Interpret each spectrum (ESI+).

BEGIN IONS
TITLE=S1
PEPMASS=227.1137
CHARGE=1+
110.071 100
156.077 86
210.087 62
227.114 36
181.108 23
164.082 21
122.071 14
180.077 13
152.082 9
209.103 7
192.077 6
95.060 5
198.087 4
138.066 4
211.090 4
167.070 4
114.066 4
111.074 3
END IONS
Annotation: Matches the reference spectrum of Carnosine. Formula C9H14N4O3, ion [M+H]+, structure NCCC(=O)NC(Cc1c[nH]cn1)C(=O)O. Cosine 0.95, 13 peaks. Retention 0.3 min.
Peaks:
227.114 = precursor
210.087 = C9H12N3O3+ (loss of NH3)
209.103 = C9H13N4O2+ (loss of H2O)
198.087 = C8H12N3O3+ (loss of CH3N)
192.077 = C9H10N3O2+ (loss of H2O + NH3)
181.108 = C8H13N4O+ (loss of CH2O2)
180.077 = C8H10N3O2+ (loss of CH5NO)
164.082 = C8H10N3O+ (loss of CH5NO2)
156.077 = C6H10N3O2+ from *NC(Cc1c[nH]cn1)C(=O)O
152.082 = C7H10N3O+ (loss of C2H5NO2)
138.066 = C6H8N3O+ (loss of C3H7NO2)
122.071 = C6H8N3+ (loss of C3H7NO3)
110.071 = C5H8N3+ histidine immonium
95.060 = C5H7N2+ (loss of C4H8N2O3)

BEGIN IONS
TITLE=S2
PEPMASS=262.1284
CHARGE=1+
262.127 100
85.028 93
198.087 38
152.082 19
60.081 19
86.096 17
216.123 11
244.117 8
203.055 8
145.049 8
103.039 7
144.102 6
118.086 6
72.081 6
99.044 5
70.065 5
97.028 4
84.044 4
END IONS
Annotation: Fragments are those of a acylcarnitine. Mass fits CAR 4:1;O2, C11H19NO6, as [M+H]+. Retention 0.4 min.
Peaks:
262.127 = precursor
244.117 = C11H18NO5+ (loss of H2O)
216.123 = C10H18NO4+ (loss of CH2O2)
203.055 = C8H11O6+ (loss of C3H9N)
145.049 = C6H9O4+ (loss of C5H11NO2)
144.102 = C7H14NO2+ (loss of C4H6O4)
118.086 = C5H12NO2+ (loss of C6H8O4)
103.039 = C4H7O3+ (loss of C7H13NO3)
99.044 = C5H7O2+ (loss of C6H13NO4)
97.028 = C5H5O2+ (loss of C6H15NO4)
86.096 = C5H12N+ (loss of C6H8O6)
85.028 = C4H5O2+ (loss of C7H15NO4)
84.044 = C4H6NO+ (loss of C7H14O5)
72.081 = C4H10N+ (loss of C7H10O6)
70.065 = C4H8N+ (loss of C7H12O6)
60.081 = C3H10N+

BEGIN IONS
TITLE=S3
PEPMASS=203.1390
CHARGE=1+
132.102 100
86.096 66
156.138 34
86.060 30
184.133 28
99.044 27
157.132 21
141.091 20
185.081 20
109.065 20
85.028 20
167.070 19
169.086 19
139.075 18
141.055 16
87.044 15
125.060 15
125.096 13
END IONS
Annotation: Likely formula C9H18N2O3 ([M+H]+, ion C9H19N2O3+). Likely class: Carboxylic acids and derivatives. Confidence 0.96. Retention 0.5 min.
Peaks:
157.132 = C8H17N2O+ (loss of CH2O2)
141.091 = C8H13O2+ (loss of CH6N2O)
139.075 = C8H11O2+ (loss of CH8N2O)
132.102 = C6H14NO2+ (loss of C3H5NO)
125.096 = C8H13O+ (loss of CH6N2O2)
125.060 = C7H9O2+ (loss of C2H10N2O)
109.065 = C7H9O+ (loss of C2H10N2O2)
99.044 = C5H7O2+ (loss of C4H12N2O)
87.044 = C4H7O2+ (loss of C5H12N2O)
86.096 = C5H12N+ (loss of C4H7NO3)
86.060 = C4H8NO+ (loss of C5H11NO2)
85.028 = C4H5O2+ (loss of C5H14N2O)
Possible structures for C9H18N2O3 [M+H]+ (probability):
Ala-Ile, CCC(C)C(NC(=O)C(C)N)C(=O)O 0.08
Ala-Leu, CC(C)CC(NC(=O)C(C)N)C(=O)O 0.08
none of these 0.84

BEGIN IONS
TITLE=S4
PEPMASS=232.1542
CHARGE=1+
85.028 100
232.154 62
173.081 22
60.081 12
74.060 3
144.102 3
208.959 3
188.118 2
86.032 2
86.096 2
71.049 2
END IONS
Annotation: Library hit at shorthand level: CAR 4:0 | C11H22NO4 | [M]+. Branching and the place of the chain on the backbone are not determined. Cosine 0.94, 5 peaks. Retention 0.6 min.
Peaks:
232.154 = precursor
173.081 = C8H13O4+ (loss of C3H9N)
144.102 = C7H14NO2+ (loss of C4H8O2)
85.028 = C4H5O2+ (loss of C7H17NO2)
71.049 = C4H7O+ (loss of C7H15NO3)
60.081 = C3H10N+ (loss of C8H12O4)

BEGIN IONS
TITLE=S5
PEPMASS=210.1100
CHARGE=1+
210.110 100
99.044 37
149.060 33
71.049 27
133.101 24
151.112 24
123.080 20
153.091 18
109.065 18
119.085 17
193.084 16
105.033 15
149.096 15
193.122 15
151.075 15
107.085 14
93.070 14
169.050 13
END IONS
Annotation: Ion formula C9H17NNaO3+; adduct and structure open. Another ion of the same compound would help confirm this. Confidence 0.98. Retention 2.6 min.
Peaks:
210.110 = precursor
153.091 = C9H13O2+ (loss of H4NNaO)
151.075 = C9H11O2+ (loss of H6NNaO)
123.080 = C8H11O+ (loss of CH6NNaO2)
119.085 = C9H11+ (loss of H6NNaO3)
109.065 = C7H9O+ (loss of C2H8NNaO2)
107.085 = C8H11+ (loss of CH6NNaO3)
105.033 = C7H5O+ (loss of C2H12NNaO2)
99.044 = C5H7O2+ (loss of C4H10NNaO)
93.070 = C7H9+ (loss of C2H8NNaO3)
71.049 = C4H7O+ (loss of C5H10NNaO2)

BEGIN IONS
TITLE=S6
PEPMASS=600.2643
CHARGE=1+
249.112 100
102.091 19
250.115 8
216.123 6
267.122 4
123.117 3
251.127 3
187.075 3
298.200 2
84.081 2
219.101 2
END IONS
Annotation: Ion formula C28H42NO13+; adduct and structure open. Likely class: Lignan glycosides. Confidence 1.00. Retention 2.9 min.
Peaks:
249.112 = C14H17O4+
216.123 = C10H18NO4+

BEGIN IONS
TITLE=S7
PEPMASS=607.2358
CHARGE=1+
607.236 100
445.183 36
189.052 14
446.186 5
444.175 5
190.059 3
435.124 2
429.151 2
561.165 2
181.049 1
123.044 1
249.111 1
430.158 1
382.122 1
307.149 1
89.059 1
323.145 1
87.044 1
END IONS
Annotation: Likely formula C28H40O13 ([M+Na]+, ion C28H40NaO13+). Likely class: Lignan glycosides. Confidence 0.94. Retention 3.1 min.
Peaks:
607.236 = precursor
445.183 = C22H30NaO8+ (loss of C6H10O5)
444.175 = C22H29NaO8+•
429.151 = C21H26NaO8+ (loss of C7H14O5)
189.052 = C9H10NaO3+
181.049 = C9H9O4+
Possible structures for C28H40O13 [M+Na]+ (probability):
COc1cc(CC(CO)C(CO)Cc2cc(OC)c(OC3OC(CO)C(O)C(O)C3O)c(OC)c2)cc(OC)c1O 0.45
COCC(Cc1cc(OC)c(O)c(OC)c1)C(COC1OC(CO)C(O)C(O)C1O)Cc1cc(O)c(O)c(OC)c1 0.04
COc1cc(CC(CO)C(COC2OC(CO)C(O)C(O)C2O)Cc2cc(OC)c(O)c(OC)c2)cc(OC)c1O 0.03
none of these 0.48

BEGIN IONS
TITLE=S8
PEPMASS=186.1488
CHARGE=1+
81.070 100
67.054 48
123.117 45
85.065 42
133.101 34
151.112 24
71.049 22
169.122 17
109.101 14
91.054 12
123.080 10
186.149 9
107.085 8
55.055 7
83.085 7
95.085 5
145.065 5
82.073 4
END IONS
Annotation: Ion formula C10H20NO2+; adduct and structure open. Confidence 1.00. Retention 3.4 min.
Peaks:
186.149 = precursor
169.122 = C10H17O2+ (loss of NH3)
151.112 = C10H15O+ (loss of H2O + NH3)
133.101 = C10H13+ (loss of 2 H2O + NH3)
123.117 = C9H15+ (loss of CH5NO2)
123.080 = C8H11O+ (loss of C2H9NO)
109.101 = C8H13+ (loss of C2H7NO2)
107.085 = C8H11+ (loss of C2H9NO2)
95.085 = C7H11+ (loss of C3H9NO2)
91.054 = C7H7+ (loss of C3H13NO2)
85.065 = C5H9O+ (loss of C5H11NO)
83.085 = C6H11+ (loss of C4H9NO2)
81.070 = C6H9+ (loss of C4H11NO2)
71.049 = C4H7O+ (loss of C6H13NO)
67.054 = C5H7+ (loss of C5H13NO2)
55.055 = C4H7+ (loss of C6H13NO2)

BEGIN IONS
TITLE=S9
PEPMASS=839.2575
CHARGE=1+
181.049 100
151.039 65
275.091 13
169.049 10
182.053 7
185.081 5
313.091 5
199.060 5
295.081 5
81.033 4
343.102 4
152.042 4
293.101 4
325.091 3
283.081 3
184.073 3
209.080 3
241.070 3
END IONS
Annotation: Ion formula C38H47O21+; adduct and structure open. Likely class: Tannins. Confidence 0.94. Retention 3.7 min.
Peaks:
313.091 = C14H17O8+
295.081 = C14H15O7+
275.091 = C15H15O5+
199.060 = C9H11O5+
185.081 = C9H13O4+
181.049 = C9H9O4+
169.049 = C8H9O4+
151.039 = C8H7O3+
81.033 = C5H5O+

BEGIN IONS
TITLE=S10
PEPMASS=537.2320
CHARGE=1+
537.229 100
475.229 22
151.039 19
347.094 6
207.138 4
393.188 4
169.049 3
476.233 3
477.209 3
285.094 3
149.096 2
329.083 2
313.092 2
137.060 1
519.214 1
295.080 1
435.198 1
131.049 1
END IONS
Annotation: Likely formula C25H38O11 ([M+Na]+, ion C25H38NaO11+). Confidence 0.98. Retention 3.7 min.
Peaks:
537.229 = precursor
477.209 = C23H34NaO9+ (loss of C2H4O2)
475.229 = C24H36NaO8+ (loss of CH2O3)
435.198 = C21H32NaO8+ (loss of C4H6O3)
393.188 = C19H30NaO7+ (loss of C6H8O4)
347.094 = C12H20NaO10+ (loss of C13H18O)
329.083 = C12H18NaO9+
313.092 = C14H17O8+
295.080 = C14H15O7+
285.094 = C11H18NaO7+
207.138 = C13H19O2+
169.049 = C8H9O4+
151.039 = C8H7O3+
149.096 = C10H13O+
137.060 = C8H9O2+
131.049 = C9H7O+
Possible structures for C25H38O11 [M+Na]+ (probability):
CC1=CC(=O)CC(C)(C)C1C=CC(C)OC1OC(COC(=O)CC(C)(O)CC(=O)O)C(O)C(O)C1O (in silico) 0.07
CC1=CC(=O)CC(C)(C)C1C=CC(C)OC1OC(CO)C(O)C(OC(=O)CC(C)(O)CC(=O)O)C1O (in silico) 0.05
none of these 0.88

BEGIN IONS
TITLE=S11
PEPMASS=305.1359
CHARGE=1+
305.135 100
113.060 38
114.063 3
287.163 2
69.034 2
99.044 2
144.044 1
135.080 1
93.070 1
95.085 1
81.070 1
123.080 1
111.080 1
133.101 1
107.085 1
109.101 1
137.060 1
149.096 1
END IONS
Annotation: Likely formula C15H22O5 ([M+Na]+, ion C15H22NaO5+). Confidence 0.90. Retention 3.8 min.
Peaks:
305.135 = precursor
113.060 = C6H9O2+ (loss of C9H13NaO3)
99.044 = C5H7O2+
69.034 = C4H5O+

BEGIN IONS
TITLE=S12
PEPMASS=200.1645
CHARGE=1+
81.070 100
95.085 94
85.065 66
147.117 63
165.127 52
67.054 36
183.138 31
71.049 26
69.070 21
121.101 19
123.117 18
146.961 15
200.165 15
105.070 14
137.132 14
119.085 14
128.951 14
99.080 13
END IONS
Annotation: Ion formula C11H22NO2+; adduct and structure open. Confidence 0.96. Retention 4.0 min.
Peaks:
200.165 = precursor
183.138 = C11H19O2+ (loss of NH3)
165.127 = C11H17O+ (loss of H2O + NH3)
147.117 = C11H15+ (loss of 2 H2O + NH3)
137.132 = C10H17+ (loss of CH5NO2)
123.117 = C9H15+ (loss of C2H7NO2)
121.101 = C9H13+ (loss of C2H9NO2)
119.085 = C9H11+ (loss of C2H11NO2)
105.070 = C8H9+ (loss of C3H13NO2)
99.080 = C6H11O+ (loss of C5H11NO)
95.085 = C7H11+ (loss of C4H11NO2)
85.065 = C5H9O+ (loss of C6H13NO)
81.070 = C6H9+ (loss of C5H13NO2)
71.049 = C4H7O+ (loss of C7H15NO)
69.070 = C5H9+ (loss of C6H13NO2)
67.054 = C5H7+ (loss of C6H15NO2)

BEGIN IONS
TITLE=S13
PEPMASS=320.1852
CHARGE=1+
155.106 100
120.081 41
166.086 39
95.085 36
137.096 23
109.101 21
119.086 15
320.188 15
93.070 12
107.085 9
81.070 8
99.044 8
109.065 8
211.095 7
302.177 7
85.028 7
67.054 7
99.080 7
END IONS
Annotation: Ion formula C18H26NO4+; adduct and structure open. Confidence 0.99. Retention 5.1 min.
Peaks:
320.188 = precursor
166.086 = C9H12NO2+ (loss of C9H14O2)
155.106 = C9H15O2+ (loss of C9H11NO2)
137.096 = C9H13O+ (loss of C9H13NO3)
120.081 = C8H10N+
119.086 = C9H11+
109.101 = C8H13+
109.065 = C7H9O+
107.085 = C8H11+
99.080 = C6H11O+
99.044 = C5H7O2+
95.085 = C7H11+
93.070 = C7H9+
85.028 = C4H5O2+
81.070 = C6H9+
67.054 = C5H7+

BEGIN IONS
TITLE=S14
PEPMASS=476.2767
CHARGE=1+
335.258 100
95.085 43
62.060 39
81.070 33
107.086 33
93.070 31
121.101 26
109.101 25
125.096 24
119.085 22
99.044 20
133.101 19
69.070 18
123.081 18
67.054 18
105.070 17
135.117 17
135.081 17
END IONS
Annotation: Fragments are those of a lysophosphatidylethanolamine. Mass fits LPE 18:3, C23H42NO7P, as [M+H]+. Retention 5.9 min.
Peaks:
335.258 = C21H35O3+ (loss of C2H8NO4P)
135.117 = C10H15+
135.081 = C9H11O+
133.101 = C10H13+
125.096 = C8H13O+
123.081 = C8H11O+
121.101 = C9H13+
119.085 = C9H11+
109.101 = C8H13+
107.086 = C8H11+
105.070 = C8H9+
99.044 = C5H7O2+
95.085 = C7H11+
93.070 = C7H9+
81.070 = C6H9+
69.070 = C5H9+
67.054 = C5H7+
62.060 = C2H8NO+

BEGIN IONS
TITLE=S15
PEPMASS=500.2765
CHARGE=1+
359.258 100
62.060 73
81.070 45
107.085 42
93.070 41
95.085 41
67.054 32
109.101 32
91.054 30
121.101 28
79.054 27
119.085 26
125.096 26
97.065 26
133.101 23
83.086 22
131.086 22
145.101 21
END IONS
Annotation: Level 3: LPE 20:5 | C25H42NO7P | [M+H]+. Double-bond position and branching are not determined. Retention 6.0 min.
Peaks:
359.258 = C23H35O3+ (loss of C2H8NO4P)
145.101 = C11H13+
133.101 = C10H13+
131.086 = C10H11+
125.096 = C8H13O+
121.101 = C9H13+
119.085 = C9H11+
109.101 = C8H13+
107.085 = C8H11+
97.065 = C6H9O+
95.085 = C7H11+
93.070 = C7H9+
91.054 = C7H7+
83.086 = C6H11+
81.070 = C6H9+
79.054 = C6H7+
67.054 = C5H7+
62.060 = C2H8NO+

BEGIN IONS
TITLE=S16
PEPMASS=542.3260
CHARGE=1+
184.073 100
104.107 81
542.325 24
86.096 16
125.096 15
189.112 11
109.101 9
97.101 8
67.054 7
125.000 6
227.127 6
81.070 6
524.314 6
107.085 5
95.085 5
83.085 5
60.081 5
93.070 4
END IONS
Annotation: LPC 20:5, C28H48NO7P, [M+H]+; lysophosphatidylcholine by its class-specific fragments. Retention 6.0 min.
Peaks:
542.325 = precursor
524.314 = C28H47NO6P+ (loss of H2O)
227.127 = C12H19O4+
189.112 = C9H17O4+
184.073 = C5H15NO4P+
125.096 = C8H13O+
125.000 = C2H6O4P+
109.101 = C8H13+
107.085 = C8H11+
104.107 = C5H14NO+
97.101 = C7H13+
95.085 = C7H11+
93.070 = C7H9+
86.096 = C5H12N+
83.085 = C6H11+
81.070 = C6H9+
67.054 = C5H7+
60.081 = C3H10N+

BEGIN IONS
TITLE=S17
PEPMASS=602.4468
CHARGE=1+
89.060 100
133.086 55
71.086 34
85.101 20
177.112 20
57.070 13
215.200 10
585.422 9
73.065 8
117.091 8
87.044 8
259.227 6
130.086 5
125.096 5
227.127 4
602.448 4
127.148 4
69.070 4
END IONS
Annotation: Level 3: related to the [M+NH4]+ ion of Polidocanol, CCCCCCCCCCCCOCCOCCOCCOCCOCCOCCOCCOCCOCCO, with +O -CH2 (+1.9793 Da). (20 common, 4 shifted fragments) So [M+NH4]+ of C29H60O11. The link is tentative. Retention 6.1 min.
Peaks:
602.448 = precursor
585.422 = C29H61O11+ (loss of NH3)
259.227 = C15H31O3+
215.200 = C13H27O2+
177.112 = C8H17O4+
133.086 = C6H13O3+
127.148 = C9H19+
117.091 = C6H13O2+
89.060 = C4H9O2+
87.044 = C4H7O2+
85.101 = C6H13+
73.065 = C4H9O+
71.086 = C5H11+
69.070 = C5H9+
57.070 = C4H9+

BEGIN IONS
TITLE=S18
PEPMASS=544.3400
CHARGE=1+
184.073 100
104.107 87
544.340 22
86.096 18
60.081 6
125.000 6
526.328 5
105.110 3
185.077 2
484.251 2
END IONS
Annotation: LPC 20:4, C28H50NO7P, [M+H]+; lysophosphatidylcholine by its class-specific fragments. Retention 6.2 min.
Peaks:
544.340 = precursor
526.328 = C28H49NO6P+ (loss of H2O)
184.073 = C5H15NO4P+
125.000 = C2H6O4P+
104.107 = C5H14NO+
86.096 = C5H12N+
60.081 = C3H10N+

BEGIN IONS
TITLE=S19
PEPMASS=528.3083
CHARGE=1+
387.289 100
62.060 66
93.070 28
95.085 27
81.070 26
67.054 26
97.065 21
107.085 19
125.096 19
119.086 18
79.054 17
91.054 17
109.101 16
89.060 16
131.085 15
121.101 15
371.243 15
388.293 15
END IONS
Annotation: Fragments are those of a lysophosphatidylethanolamine. Mass fits LPE 22:5, C27H46NO7P, as [M+H]+. Retention 6.4 min.
Peaks:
387.289 = C25H39O3+ (loss of C2H8NO4P)
131.085 = C10H11+
125.096 = C8H13O+
121.101 = C9H13+
119.086 = C9H11+
109.101 = C8H13+
107.085 = C8H11+
97.065 = C6H9O+
95.085 = C7H11+
93.070 = C7H9+
91.054 = C7H7+
81.070 = C6H9+
79.054 = C6H7+
67.054 = C5H7+
62.060 = C2H8NO+

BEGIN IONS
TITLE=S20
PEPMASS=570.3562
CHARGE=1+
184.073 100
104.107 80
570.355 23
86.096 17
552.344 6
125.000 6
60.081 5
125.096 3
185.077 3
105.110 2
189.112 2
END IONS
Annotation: [M+H]+ of LPC 22:5, C30H52NO7P (rule-based lipid annotation). Double-bond position and branching are not determined. Retention 6.4 min.
Peaks:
570.355 = precursor
552.344 = C30H51NO6P+ (loss of H2O)
184.073 = C5H15NO4P+
125.000 = C2H6O4P+
104.107 = C5H14NO+
86.096 = C5H12N+
60.081 = C3H10N+

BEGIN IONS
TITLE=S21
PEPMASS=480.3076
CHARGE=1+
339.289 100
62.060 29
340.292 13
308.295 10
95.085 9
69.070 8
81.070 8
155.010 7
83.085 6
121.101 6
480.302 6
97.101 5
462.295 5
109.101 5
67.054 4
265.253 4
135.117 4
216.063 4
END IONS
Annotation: Level 3: LPE 18:1 | C23H46NO7P | [M+H]+. Retention 6.6 min.
Peaks:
339.289 = C21H39O3+ (loss of C2H8NO4P)
308.295 = C20H38NO+ (loss of C3H9O6P)
265.253 = C18H33O+
155.010 = C3H8O5P+
121.101 = C9H13+
109.101 = C8H13+
97.101 = C7H13+
95.085 = C7H11+
83.085 = C6H11+
81.070 = C6H9+
69.070 = C5H9+
67.054 = C5H7+
62.060 = C2H8NO+

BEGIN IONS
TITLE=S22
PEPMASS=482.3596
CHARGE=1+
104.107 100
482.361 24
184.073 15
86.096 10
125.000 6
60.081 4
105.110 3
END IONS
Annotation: C24H52NO6P, seen as [M+H]+: LPC O-16:0. Branching and the place of the chain on the backbone are not determined. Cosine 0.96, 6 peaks. Retention 6.6 min.
Peaks:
482.361 = precursor
184.073 = C5H15NO4P+
125.000 = C2H6O4P+
104.107 = C5H14NO+
86.096 = C5H12N+
60.081 = C3H10N+

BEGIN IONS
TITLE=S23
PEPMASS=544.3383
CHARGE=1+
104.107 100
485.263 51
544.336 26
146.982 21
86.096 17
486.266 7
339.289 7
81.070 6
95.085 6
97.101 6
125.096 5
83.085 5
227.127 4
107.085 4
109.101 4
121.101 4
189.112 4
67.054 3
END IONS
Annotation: C26H52NO7P, [M+Na]+: LPC 18:1 or an isomer (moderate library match). Belongs to lysophosphatidylcholine. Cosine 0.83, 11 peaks. Retention 6.6 min.
Peaks:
544.336 = precursor
485.263 = C23H43NaO7P+ (loss of C3H9N)
339.289 = C21H39O3+
146.982 = C2H5NaO4P+
109.101 = C8H13+
104.107 = C5H14NO+
97.101 = C7H13+
95.085 = C7H11+
86.096 = C5H12N+
83.085 = C6H11+
81.070 = C6H9+

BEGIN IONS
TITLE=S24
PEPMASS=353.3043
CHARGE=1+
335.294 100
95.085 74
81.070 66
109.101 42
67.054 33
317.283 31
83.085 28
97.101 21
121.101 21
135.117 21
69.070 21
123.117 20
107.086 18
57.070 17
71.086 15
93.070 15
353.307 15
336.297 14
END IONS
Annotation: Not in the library, but it fragments like FA 18:2;O offset by +56.0626 = +C4H8. (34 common, 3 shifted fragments) That gives C22H40O3 ([M+H]+). Reads as C4H8 more (longer chain). The scaffold is a hypothesis. Retention 7.1 min.
Peaks:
353.307 = precursor
335.294 = C22H39O2+ (loss of H2O)
317.283 = C22H37O+ (loss of 2 H2O)
135.117 = C10H15+
123.117 = C9H15+
121.101 = C9H13+
109.101 = C8H13+
107.086 = C8H11+
97.101 = C7H13+
95.085 = C7H11+
93.070 = C7H9+
83.085 = C6H11+
81.070 = C6H9+
71.086 = C5H11+
69.070 = C5H9+
67.054 = C5H7+
57.070 = C4H9+

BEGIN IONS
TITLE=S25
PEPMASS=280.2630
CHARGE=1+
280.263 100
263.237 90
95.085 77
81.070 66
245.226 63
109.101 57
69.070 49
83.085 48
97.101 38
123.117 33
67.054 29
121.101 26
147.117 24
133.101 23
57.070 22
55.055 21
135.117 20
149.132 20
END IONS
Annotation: Ion formula C18H34NO+; adduct and structure open. Likely class: Fatty Acyls. Confidence 1.00. Retention 7.5 min.
Peaks:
280.263 = precursor
263.237 = C18H31O+ (loss of NH3)
245.226 = C18H29+ (loss of H2O + NH3)
149.132 = C11H17+ (loss of C7H17NO)
147.117 = C11H15+ (loss of C7H19NO)
135.117 = C10H15+ (loss of C8H19NO)
133.101 = C10H13+ (loss of C8H21NO)
123.117 = C9H15+ (loss of C9H19NO)
121.101 = C9H13+ (loss of C9H21NO)
109.101 = C8H13+ (loss of C10H21NO)
97.101 = C7H13+ (loss of C11H21NO)
95.085 = C7H11+ (loss of C11H23NO)
83.085 = C6H11+ (loss of C12H23NO)
81.070 = C6H9+ (loss of C12H25NO)
69.070 = C5H9+
67.054 = C5H7+
57.070 = C4H9+
55.055 = C4H7+

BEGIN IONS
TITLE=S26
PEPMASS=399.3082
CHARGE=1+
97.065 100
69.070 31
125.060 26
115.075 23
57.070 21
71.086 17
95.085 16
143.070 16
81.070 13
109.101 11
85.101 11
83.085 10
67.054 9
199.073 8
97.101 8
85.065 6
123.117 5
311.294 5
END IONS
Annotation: Tentative composition C23H43O5+. Confidence 0.74. Retention 8.5 min.
Peaks:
311.294 = C20H39O2+ (loss of C3H4O3)
143.070 = C7H11O3+
125.060 = C7H9O2+
123.117 = C9H15+
115.075 = C6H11O2+
109.101 = C8H13+
97.101 = C7H13+
97.065 = C6H9O+
95.085 = C7H11+
85.101 = C6H13+
85.065 = C5H9O+
83.085 = C6H11+
81.070 = C6H9+
71.086 = C5H11+
69.070 = C5H9+
67.054 = C5H7+
57.070 = C4H9+

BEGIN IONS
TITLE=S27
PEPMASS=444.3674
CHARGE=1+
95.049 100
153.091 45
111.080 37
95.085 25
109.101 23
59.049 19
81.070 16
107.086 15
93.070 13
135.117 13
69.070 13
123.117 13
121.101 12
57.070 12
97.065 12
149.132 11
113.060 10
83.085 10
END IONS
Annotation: Tentative composition C25H50NO5+. Confidence 0.69. Retention 8.7 min.
Peaks:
153.091 = C9H13O2+
149.132 = C11H17+
135.117 = C10H15+
123.117 = C9H15+
121.101 = C9H13+
113.060 = C6H9O2+
111.080 = C7H11O+
109.101 = C8H13+
107.086 = C8H11+
97.065 = C6H9O+
95.085 = C7H11+
95.049 = C6H7O+
93.070 = C7H9+
83.085 = C6H11+
81.070 = C6H9+
69.070 = C5H9+
59.049 = C3H7O+
57.070 = C4H9+

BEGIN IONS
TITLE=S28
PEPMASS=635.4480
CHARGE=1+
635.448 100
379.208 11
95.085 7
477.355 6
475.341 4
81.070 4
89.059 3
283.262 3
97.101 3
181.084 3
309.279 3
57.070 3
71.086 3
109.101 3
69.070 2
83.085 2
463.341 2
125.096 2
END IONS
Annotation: Likely formula C35H64O8 ([M+Na]+, ion C35H64NaO8+). Confidence 0.93. Retention 9.4 min.
Peaks:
635.448 = precursor
477.355 = C27H50NaO5+ (loss of C8H14O3)
463.341 = C28H47O5+ (loss of C7H17NaO3)
379.208 = C19H32NaO6+
309.279 = C20H37O2+
283.262 = C18H35O2+
181.084 = C8H14NaO3+
125.096 = C8H13O+
109.101 = C8H13+
97.101 = C7H13+
95.085 = C7H11+
83.085 = C6H11+
81.070 = C6H9+
71.086 = C5H11+
69.070 = C5H9+
57.070 = C4H9+

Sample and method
Source given for the study: built environment
Instrument: Q Exactive
Method: C18 positive ESI Q Exactive Plus
Setting: teaching building
Material: plastic surface swab
Surface location: garbage_can
Extract: 50% ethanol
Dataset: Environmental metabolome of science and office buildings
